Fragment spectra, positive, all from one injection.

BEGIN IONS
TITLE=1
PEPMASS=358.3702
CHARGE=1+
358.3708 100 precursor
340.3572 12 C22H46NO+ loss of H2O
88.0823 5
106.0929 5
341.3661 4
END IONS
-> Composition C22H48NO2+; not identified further. Estimated probability 0.95. Retention time: 5.9 min.
Ranked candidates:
- behenic-acid, CCCCCCCCCCCCCCCCCCCCCC(=O)O as [M+NH4]+, p=0.17
- Stearyldiethanolamine, CCCCCCCCCCCCCCCCCCN(CCO)CCO as [M+H]+, p=0.05
- not listed, p=0.78

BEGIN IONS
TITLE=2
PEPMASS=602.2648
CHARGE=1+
217.1369 100 C10H21N2OS+
245.1322 42
340.1356 39
70.0719 24
116.0758 23
360.1941 23
218.1395 16
263.1429 15
167.0855 13
459.2050 9
257.0978 9
246.1349 9
243.0836 7 C15H15OS+
341.1376 7
361.1978 6
215.0882 6
120.0857 3
229.1570 3
342.1342 3
460.2047 2
312.1404 2
264.1472 2
117.0790 2
337.2272 2
END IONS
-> Likely formula C29H39N5O7S ([M+H]+, ion C29H40N5O7S+). Estimated probability 0.97. Retention time: 3.8 min.
Ranked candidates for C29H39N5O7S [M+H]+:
- CSCCC(NC(=O)C1CCC(=O)N1)C(=O)N1CCCC1C(=O)NC(Cc1ccccc1)C(=O)N1CCCC1C(=O)O (in silico), p=0.22
- not listed, p=0.78

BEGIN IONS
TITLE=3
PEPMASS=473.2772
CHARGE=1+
229.1578 100 C16H21O+
217.1369 29
70.0716 14
230.1612 13
245.1315 8 C19H17+
120.0852 8
183.1528 5
376.2262 5
218.1401 5
155.0867 2
END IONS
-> Likely formula C25H36N4O5 ([M+H]+, ion C25H37N4O5+). Likely class: Polypeptides. Estimated probability 0.99. Retention time: 3.5 min.
Ranked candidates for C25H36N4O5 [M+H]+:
- CCC(C)C(NC(=O)C1CCCN1C(=O)C(Cc1ccccc1)NC(=O)C1CCCN1)C(=O)O (in silico), p=0.19
- CC(C)CC(NC(=O)C1CCCN1C(=O)C(Cc1ccccc1)NC(=O)C1CCCN1)C(=O)O (in silico), p=0.03
- not listed, p=0.78

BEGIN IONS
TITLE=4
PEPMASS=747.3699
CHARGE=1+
233.1315 100 C18H17+
261.1257 65
376.1879 33 C19H26N3O5+
469.2409 18
234.1343 16
279.1350 12
377.1948 12
86.1023 11
116.0750 11
70.0725 10
372.1948 10
262.1315 9
604.3105 8
632.3168 6
470.2464 5
489.2696 5
374.2107 5
424.2816 5
605.3148 5
229.1564 4 C11H21N2O3+
136.0814 3
490.2794 3
211.1478 3
633.3119 3
441.2537 3
373.1915 3
744.3652 3
346.2205 3
231.1185 3
344.1959 3
230.1187 3
END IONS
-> Likely formula C39H50N6O9 ([M+H]+, ion C39H51N6O9+). Likely class: Polypeptides. Estimated probability 0.96. Retention time: 3.9 min.

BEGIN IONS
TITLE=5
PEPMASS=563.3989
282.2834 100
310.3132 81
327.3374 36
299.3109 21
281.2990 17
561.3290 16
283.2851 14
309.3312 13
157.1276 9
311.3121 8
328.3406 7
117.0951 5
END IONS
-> No confident match or formula. Retention time: 7.3 min.

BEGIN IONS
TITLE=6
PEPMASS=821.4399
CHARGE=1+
215.1424 100 C15H19O+
437.2045 93
409.2101 51
272.1633 45
550.2867 43
338.1365 43
169.1375 42
385.2467 35
607.3085 35
438.2065 24
581.3663 23
155.0855 15 C12H11+
551.2912 14
216.1454 12
608.3116 12
410.2124 11
367.2351 11
582.3696 10
522.2947 8
197.1323 8 C15H17+
310.2143 8
386.2492 8
273.1665 7
339.1395 7
70.0718 6
821.4395 5 precursor
170.1401 5
339.2414 4
282.2209 4 C20H28N+
127.0897 4
439.2073 3
254.1541 3
391.2006 3
368.2379 3
268.1673 3
609.3120 2
END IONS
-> Likely formula C38H60N8O12 ([M+H]+, ion C38H61N8O12+). Likely class: Polypeptides. Estimated probability 0.93. Retention time: 3.6 min.
Ranked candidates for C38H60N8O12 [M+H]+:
- CC(C)CC(NC(=O)C(NC(=O)C1CCCN1C(=O)C(CCC(=O)O)NC(=O)C1CCC(=O)N1)C(C)C)C(=O)NCC(=O)N1CCCC1C(=O)NC(C(=O)O)C(C)C (in silico), p=0.20
- not listed, p=0.80

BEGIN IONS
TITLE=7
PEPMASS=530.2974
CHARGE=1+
229.1584 100 C16H21O+
155.0862 47 C12H11+
127.0918 20
230.1613 14
70.0718 10
120.0850 7
302.1550 7
396.2087 6 C26H26N3O+
183.1548 5
419.2176 5 C22H31N2O6+
171.1557 5
284.1432 5 C21H18N+
156.0893 4
217.1384 4
467.7425 3
129.1055 3
274.1591 3
530.2997 3 precursor
396.7101 3
468.2438 3
110.0775 3
341.1874 3
72.0884 3
86.1039 3
332.1848 3
376.2284 2
459.2374 2
371.2190 2
116.0760 2
399.2093 2
END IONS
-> Likely formula C27H39N5O6 ([M+H]+, ion C27H40N5O6+). Estimated probability 0.94. Retention time: 3.7 min.
Ranked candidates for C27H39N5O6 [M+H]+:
- CCC(C)C(NC(=O)C1CCCN1C(=O)C(Cc1ccccc1)NC(=O)C1CCCN1C(=O)CN)C(=O)O, p=0.49
- CC(C)CC(NC(=O)C1CCCN1C(=O)C(Cc1ccccc1)NC(=O)C1CCCN1C(=O)CN)C(=O)O, p=0.21
- not listed, p=0.30

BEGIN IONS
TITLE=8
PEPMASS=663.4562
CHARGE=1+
495.2682 100 C30H40O4P+
551.3285 80 C34H48O4P+
607.3909 43 C38H56O4P+ loss of C4H8
496.2706 35
552.3326 32
439.2054 26 C26H32O4P+
663.4555 22 precursor
608.3962 18
661.4619 10
553.3381 8
497.2715 8
359.0309 7
440.2041 6
622.0259 5
661.9534 5
383.1439 5 C22H24O4P+
609.3921 5
157.1266 4
551.2474 3
233.1785 3
END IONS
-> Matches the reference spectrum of Tris(2,4-di-tert-butylphenyl)phosphate. Formula C42H63O4P, ion [M+H]+, structure CC(C)(C)c1ccc(OP(=O)(Oc2ccc(C(C)(C)C)cc2C(C)(C)C)Oc2ccc(C(C)(C)C)cc2C(C)(C)C)c(C(C)(C)C)c1. Class: Organic acids and derivatives / Organic phosphoric acids and derivatives. Retention time: 8.1 min.

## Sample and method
Source: Staphylococcus aureus
MS platform: maXis
Preparation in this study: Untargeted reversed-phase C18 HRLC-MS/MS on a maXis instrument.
Sample metadata: medium: CA-MHB; method: RP-C18 untargeted HRLC-MS/MS, maXis
Study: UCSD U01 iARM Set01 COM01 CA-MHB Metabolomics Untargeted RP-C18
